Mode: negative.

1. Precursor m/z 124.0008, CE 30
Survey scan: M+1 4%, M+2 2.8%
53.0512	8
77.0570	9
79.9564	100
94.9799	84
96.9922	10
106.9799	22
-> Not annotated. Observed at 433 s.

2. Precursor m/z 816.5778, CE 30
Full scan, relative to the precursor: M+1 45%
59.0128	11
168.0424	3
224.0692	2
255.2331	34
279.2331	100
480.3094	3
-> Ion C44H83NO10P-, likely [M+CH3COO]- of C42H80NO8P; structure open. Likely class: Glycerophospholipids. Estimated probability 0.97. Observed at 436 s.
Assigned peaks: 59.0128: C2H3O2- | 255.2331: C16H31O2- | 279.2331: C18H31O2-

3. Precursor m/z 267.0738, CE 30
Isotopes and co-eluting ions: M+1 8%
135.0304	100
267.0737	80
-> Ion C10H11N4O5-, likely [M-H]- of C10H12N4O5; structure open. Estimated probability 0.97. Observed at 436 s.
Structure candidates for C10H12N4O5 [M-H]-, most likely first: Inosine, O=c1nc[nH]c2c1ncn2C1OC(CO)C(O)C1O 0.11 | Allopurinol riboside, OCC1OC(n2ncc3c(O)ncnc32)C(O)C1O 0.06 | other 0.83
Assigned peaks: 135.0304: C5H3N4O- | 267.0737: C10H11N4O5- (precursor)

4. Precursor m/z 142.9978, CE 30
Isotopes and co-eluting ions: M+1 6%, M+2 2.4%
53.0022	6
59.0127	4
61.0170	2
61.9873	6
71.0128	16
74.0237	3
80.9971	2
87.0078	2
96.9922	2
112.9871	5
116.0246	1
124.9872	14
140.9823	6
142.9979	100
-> Composition C5H3O5-; not identified further. Estimated probability 1.00. Observed at 436 s.
Assigned peaks: 53.0022: C3HO- loss of C2H2O4 | 59.0127: C2H3O2- loss of C3O3 | 71.0128: C3H3O2- loss of C2O3 | 80.9971: C4HO2- loss of CH2O3 | 87.0078: C3H3O3- loss of C2O2 | 96.9922: C4HO3- loss of CH2O2 | 112.9871: C4HO4- loss of CH2O | 142.9979: C5H3O5- (precursor)

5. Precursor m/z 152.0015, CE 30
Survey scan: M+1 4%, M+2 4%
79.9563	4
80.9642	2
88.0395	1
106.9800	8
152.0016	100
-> Ion C3H6NO4S-, likely [M-H]- of C3H7NO4S; structure open. Likely class: Organic sulfonic acids and derivatives. Estimated probability 1.00. Observed at 437 s.
Structure candidates for C3H7NO4S [M-H]-, most likely first: 2-formamidoethanesulfonic acid, O=CNCCS(=O)(=O)O (in silico) 0.19 | other 0.81
Assigned peaks: 80.9642: HO3S- loss of C3H5NO | 88.0395: C3H6NO2- loss of O2S | 106.9800: C2H3O3S- loss of CH3NO | 152.0016: C3H6NO4S- (precursor)

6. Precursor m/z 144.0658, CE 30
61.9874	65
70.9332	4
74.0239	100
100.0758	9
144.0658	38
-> Composition C6H10NO3-; not identified further. Likely class: Carboxylic acids and derivatives. Estimated probability 1.00. Observed at 435 s.
Assigned peaks: 74.0239: C2H4NO2- loss of C4H6O | 100.0758: C5H10NO- loss of CO2 | 144.0658: C6H10NO3- (precursor)

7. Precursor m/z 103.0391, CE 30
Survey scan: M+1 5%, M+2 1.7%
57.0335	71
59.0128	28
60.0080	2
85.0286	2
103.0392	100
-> Composition C4H7O3-; not identified further. Estimated probability 1.00. Observed at 434 s.
Assigned peaks: 57.0335: C3H5O- loss of CH2O2 | 59.0128: C2H3O2- loss of C2H4O | 103.0392: C4H7O3- (precursor)

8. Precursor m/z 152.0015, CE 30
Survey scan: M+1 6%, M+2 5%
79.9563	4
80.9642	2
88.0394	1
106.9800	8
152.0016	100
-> Ion C3H6NO4S-, likely [M-H]- of C3H7NO4S; structure open. Likely class: Organic sulfonic acids and derivatives. Estimated probability 1.00. Observed at 433 s.
Structure candidates for C3H7NO4S [M-H]-, most likely first: 2-formamidoethanesulfonic acid, O=CNCCS(=O)(=O)O (in silico) 0.19 | other 0.81
Assigned peaks: 80.9642: HO3S- loss of C3H5NO | 88.0394: C3H6NO2- loss of O2S | 106.9800: C2H3O3S- loss of CH3NO | 152.0016: C3H6NO4S- (precursor)

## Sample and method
Source: Mus musculus
Mass spectrometer: Thermo Q Exactive HF-X Orbitrap
Study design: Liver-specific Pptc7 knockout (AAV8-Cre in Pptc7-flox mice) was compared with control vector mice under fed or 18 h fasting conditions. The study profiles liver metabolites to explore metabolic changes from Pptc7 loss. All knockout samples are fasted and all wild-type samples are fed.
Method: HILIC negative mode
Genotype: hepatic Pptc7 knockout
Material: Liver
Treatment: fasting 18 h
Extract: acetonitrile/methanol/water 4/4/2
Title: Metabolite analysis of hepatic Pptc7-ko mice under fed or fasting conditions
